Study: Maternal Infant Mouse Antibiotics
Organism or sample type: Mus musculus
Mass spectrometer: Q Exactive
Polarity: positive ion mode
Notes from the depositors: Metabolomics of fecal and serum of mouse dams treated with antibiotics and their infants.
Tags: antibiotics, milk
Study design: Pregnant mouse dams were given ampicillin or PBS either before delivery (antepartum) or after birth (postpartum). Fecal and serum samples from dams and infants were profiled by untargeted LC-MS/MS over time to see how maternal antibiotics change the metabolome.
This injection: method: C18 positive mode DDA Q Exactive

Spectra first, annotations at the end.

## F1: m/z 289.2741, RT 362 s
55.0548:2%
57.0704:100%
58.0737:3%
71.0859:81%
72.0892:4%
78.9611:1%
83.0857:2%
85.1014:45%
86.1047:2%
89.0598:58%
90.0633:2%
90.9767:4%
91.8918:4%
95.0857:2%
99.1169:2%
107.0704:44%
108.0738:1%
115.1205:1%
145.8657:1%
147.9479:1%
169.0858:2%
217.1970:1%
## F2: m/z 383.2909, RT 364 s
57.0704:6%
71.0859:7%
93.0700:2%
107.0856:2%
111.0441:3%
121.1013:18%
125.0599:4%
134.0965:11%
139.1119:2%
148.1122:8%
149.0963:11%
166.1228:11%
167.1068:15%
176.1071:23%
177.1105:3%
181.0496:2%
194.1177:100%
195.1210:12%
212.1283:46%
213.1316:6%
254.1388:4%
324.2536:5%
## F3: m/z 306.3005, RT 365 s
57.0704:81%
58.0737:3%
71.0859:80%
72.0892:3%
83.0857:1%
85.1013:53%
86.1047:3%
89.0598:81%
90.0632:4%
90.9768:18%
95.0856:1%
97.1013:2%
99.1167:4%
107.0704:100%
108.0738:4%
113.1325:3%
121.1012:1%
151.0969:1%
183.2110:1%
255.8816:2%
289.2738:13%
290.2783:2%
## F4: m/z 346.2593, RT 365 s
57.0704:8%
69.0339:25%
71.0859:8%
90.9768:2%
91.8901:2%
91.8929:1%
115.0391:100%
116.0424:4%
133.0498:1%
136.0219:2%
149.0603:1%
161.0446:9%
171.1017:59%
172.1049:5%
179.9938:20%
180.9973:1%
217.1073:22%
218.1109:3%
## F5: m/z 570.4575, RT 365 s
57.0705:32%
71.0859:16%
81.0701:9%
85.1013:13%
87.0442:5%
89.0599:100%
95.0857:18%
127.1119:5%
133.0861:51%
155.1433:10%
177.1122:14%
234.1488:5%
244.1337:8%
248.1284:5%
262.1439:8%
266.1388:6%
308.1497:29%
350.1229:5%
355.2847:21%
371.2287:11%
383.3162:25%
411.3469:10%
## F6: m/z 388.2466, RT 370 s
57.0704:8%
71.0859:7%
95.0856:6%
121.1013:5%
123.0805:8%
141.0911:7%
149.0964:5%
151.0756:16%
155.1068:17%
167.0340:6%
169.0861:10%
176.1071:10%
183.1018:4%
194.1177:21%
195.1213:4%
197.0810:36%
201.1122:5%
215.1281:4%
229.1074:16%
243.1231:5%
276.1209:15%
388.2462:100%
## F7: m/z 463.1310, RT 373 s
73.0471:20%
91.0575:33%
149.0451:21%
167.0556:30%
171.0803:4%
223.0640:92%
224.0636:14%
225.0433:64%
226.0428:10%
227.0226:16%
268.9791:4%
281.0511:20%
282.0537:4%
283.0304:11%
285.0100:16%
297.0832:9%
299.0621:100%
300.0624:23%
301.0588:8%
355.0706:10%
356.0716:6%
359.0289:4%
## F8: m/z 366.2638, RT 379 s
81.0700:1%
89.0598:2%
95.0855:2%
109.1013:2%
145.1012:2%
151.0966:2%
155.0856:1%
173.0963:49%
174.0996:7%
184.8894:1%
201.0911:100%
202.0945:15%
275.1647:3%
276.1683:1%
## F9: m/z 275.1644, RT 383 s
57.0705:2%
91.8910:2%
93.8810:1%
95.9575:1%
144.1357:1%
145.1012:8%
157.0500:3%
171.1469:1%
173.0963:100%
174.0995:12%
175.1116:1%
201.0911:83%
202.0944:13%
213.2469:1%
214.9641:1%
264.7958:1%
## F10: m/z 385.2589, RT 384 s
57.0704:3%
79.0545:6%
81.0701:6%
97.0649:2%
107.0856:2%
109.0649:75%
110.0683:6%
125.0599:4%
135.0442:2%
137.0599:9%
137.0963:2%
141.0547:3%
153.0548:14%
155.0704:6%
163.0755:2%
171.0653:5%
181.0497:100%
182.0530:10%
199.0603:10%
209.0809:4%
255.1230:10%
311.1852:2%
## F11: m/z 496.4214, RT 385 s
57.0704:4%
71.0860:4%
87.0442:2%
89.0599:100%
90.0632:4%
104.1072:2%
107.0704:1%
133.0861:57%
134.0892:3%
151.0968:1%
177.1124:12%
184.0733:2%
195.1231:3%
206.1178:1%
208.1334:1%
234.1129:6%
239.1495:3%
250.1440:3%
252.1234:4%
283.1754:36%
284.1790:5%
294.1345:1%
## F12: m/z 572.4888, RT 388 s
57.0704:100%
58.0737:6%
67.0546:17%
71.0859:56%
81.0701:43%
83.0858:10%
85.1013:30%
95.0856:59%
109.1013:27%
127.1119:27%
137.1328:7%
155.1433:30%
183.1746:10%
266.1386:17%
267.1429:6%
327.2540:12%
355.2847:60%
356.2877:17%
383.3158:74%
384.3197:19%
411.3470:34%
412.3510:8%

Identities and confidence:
F1 (289.2741): Ion C17H37O3+, likely [M+H]+ of C17H36O3; structure open. Likely class: Organooxygen compounds. Estimated probability 1.00.
Assigned peaks: m/z 107.0704 C4H11O3+; m/z 85.1014 C6H13+; m/z 71.0859 C5H11+; m/z 57.0704 C4H9+
Structure candidates for C17H36O3 [M+H]+, most likely first: 2-(2-tridecoxyethoxy)ethanol, CCCCCCCCCCCCCOCCOCCO, p=27%; none of these, p=73%
F2 (383.2909): Ion C21H39N2O4+, likely [M+NH4]+ of C21H35NO4; structure open. Estimated probability 0.98.
Assigned peaks: m/z 324.2536 C19H34NO3+; m/z 212.1283 C11H18NO3+; m/z 194.1177 C11H16NO2+; m/z 176.1071 C11H14NO+; m/z 167.1068 C10H15O2+; m/z 166.1228 C10H16NO+; m/z 149.0963 C10H13O+; m/z 148.1122 C10H14N+; m/z 134.0965 C9H12N+; m/z 121.1013 C9H13+; m/z 71.0859 C5H11+; m/z 57.0704 C4H9+
F3 (306.3005): Ion C17H40NO3+, likely [M+NH4]+ of C17H36O3; structure open. Likely class: Organooxygen compounds.
Assigned peaks: m/z 289.2738 C17H37O3+; m/z 107.0704 C4H11O3+; m/z 99.1167 C7H15+; m/z 85.1013 C6H13+; m/z 71.0859 C5H11+; m/z 57.0704 C4H9+
Structure candidates for C17H36O3 [M+NH4]+, most likely first: 2-(2-tridecoxyethoxy)ethanol, CCCCCCCCCCCCCOCCOCCO, p=17%; none of these, p=83%
F4 (346.2593): Ion C18H36NO5+, likely [M+NH4]+ of C18H32O5; structure open. Estimated probability 0.98.
Assigned peaks: m/z 217.1073 C10H17O5+; m/z 171.1017 C9H15O3+; m/z 161.0446 C6H9O5+; m/z 115.0391 C5H7O3+; m/z 71.0859 C5H11+; m/z 69.0339 C4H5O+; m/z 57.0704 C4H9+
F5 (570.4575): Ion C29H64NO9+, likely [M+NH4]+ of C29H60O9; structure open. Estimated probability 0.93.
Assigned peaks: m/z 371.2287 C16H35O9+; m/z 234.1488 C14H20NO2+; m/z 177.1122 C8H17O4+; m/z 155.1433 C10H19O+; m/z 133.0861 C6H13O3+; m/z 127.1119 C8H15O+; m/z 95.0857 C7H11+; m/z 89.0599 C4H9O2+; m/z 87.0442 C4H7O2+; m/z 85.1013 C6H13+; m/z 81.0701 C6H9+; m/z 71.0859 C5H11+; m/z 57.0705 C4H9+
Structure candidates for C29H60O9 [M+NH4]+, most likely first: CCCCCCCCCCCCCOCCOCCOCCOCCOCCOCCOCCOCCO, p=11%; CCCCCCCCCCCC(C)OCCOCCOCCOCCOCCOCCOCCOCCO, p=8%; none of these, p=81%
F6 (388.2466): The ion is C21H35NNaO4+. Another ion of the same compound would help confirm this. Estimated probability 0.91.
Assigned peaks: m/z 388.2462 C21H35NNaO4+ precursor; m/z 276.1209 C13H19NNaO4+; m/z 243.1231 C13H18NNaO2+•; m/z 229.1074 C12H16NNaO2+•; m/z 215.1281 C11H19O4+; m/z 201.1122 C10H17O4+; m/z 197.0810 C10H13O4+; m/z 194.1177 C11H16NO2+; m/z 183.1018 C10H15O3+; m/z 176.1071 C11H14NO+; m/z 169.0861 C9H13O3+; m/z 167.0340 C8H7O4+; m/z 155.1068 C9H15O2+; m/z 151.0756 C9H11O2+; m/z 149.0964 C10H13O+; m/z 141.0911 C8H13O2+; m/z 123.0805 C8H11O+; m/z 121.1013 C9H13+; m/z 95.0856 C7H11+; m/z 71.0859 C5H11+; m/z 57.0704 C4H9+
F7 (463.1310): [M+H-2H2O]+ of C23H25F3N2O5S; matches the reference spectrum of C1(C)CN(c2ccc(OC(F)(F)F)cc2)CC(C)N1S(=O)(=O)c1cccc2c1CC(C(=O)O)C2.
Assigned peaks: m/z 359.0289 C17H9F2N2O3S+; m/z 355.0706 C19H13F2N2OS+; m/z 299.0621 C16H9F2N2O2+; m/z 283.0304 C15H9NO3S+•; m/z 91.0575 C4H11S+
F8 (366.2638): Ion C21H36NO4+, likely [M+NH4]+ of C21H32O4; structure open. Estimated probability 0.95.
Assigned peaks: m/z 201.0911 C13H13O2+; m/z 173.0963 C12H13O+
F9 (275.1644): Ion C17H23O3+, likely [M+H]+ of C17H22O3; structure open. Estimated probability 0.94.
Assigned peaks: m/z 201.0911 C13H13O2+; m/z 173.0963 C12H13O+; m/z 145.1012 C11H13+
F10 (385.2589): Ion C21H37O6+, likely [M+H]+ of C21H36O6; structure open. Estimated probability 0.97.
Assigned peaks: m/z 255.1230 C13H19O5+; m/z 209.0809 C11H13O4+; m/z 199.0603 C9H11O5+; m/z 181.0497 C9H9O4+; m/z 171.0653 C8H11O4+; m/z 155.0704 C8H11O3+; m/z 153.0548 C8H9O3+; m/z 137.0599 C8H9O2+; m/z 109.0649 C7H9O+; m/z 81.0701 C6H9+; m/z 79.0545 C6H7+
Structure candidates for C21H36O6 [M+H]+, most likely first: tributyl cyclohexane-1,2,3-tricarboxylate, CCCCOC(=O)C1CCCC(C(=O)OCCCC)C1C(=O)OCCCC, p=22%; tributyl cyclohexane-1,2,4-tricarboxylate, CCCCOC(=O)C1CCC(C(=O)OCCCC)C(C(=O)OCCCC)C1, p=15%; tris(2-methylpropyl) cyclohexane-1,2,3-tricarboxylate, CC(C)COC(=O)C1CCCC(C(=O)OCC(C)C)C1C(=O)OCC(C)C, p=9%; tributyl cyclohexane-1,3,5-tricarboxylate, CCCCOC(=O)C1CC(C(=O)OCCCC)CC(C(=O)OCCCC)C1, p=6%; tris(2-methylpropyl) cyclohexane-1,2,4-tricarboxylate, CC(C)COC(=O)C1CCC(C(=O)OCC(C)C)C(C(=O)OCC(C)C)C1, p=6%; none of these, p=42%
F11 (496.4214): Ion C26H58NO7+, likely [M+NH4]+ of C26H54O7; structure open. Likely class: Organooxygen compounds. Estimated probability 0.90.
Assigned peaks: m/z 283.1754 C12H27O7+
Structure candidates for C26H54O7 [M+NH4]+, most likely first: 3,6,9,12,15,18-Hexaoxadotriacontan-1-ol, CCCCCCCCCCCCCCOCCOCCOCCOCCOCCOCCO, p=30%; CCCCCCCCCCCCC(C)OCCOCCOCCOCCOCCOCCO (in silico), p=7%; none of these, p=63%
F12 (572.4888): Level 3: TG 30:0 | C33H62O6 | [M+NH4]+.
Assigned peaks: m/z 411.3470 C25H47O4+; m/z 383.3158 C23H43O4+; m/z 355.2847 C21H39O4+; m/z 327.2540 C19H35O4+; m/z 183.1746 C12H23O+; m/z 155.1433 C10H19O+; m/z 137.1328 C10H17+; m/z 127.1119 C8H15O+; m/z 109.1013 C8H13+; m/z 95.0856 C7H11+; m/z 85.1013 C6H13+; m/z 83.0858 C6H11+; m/z 81.0701 C6H9+; m/z 71.0859 C5H11+; m/z 67.0546 C5H7+; m/z 57.0704 C4H9+
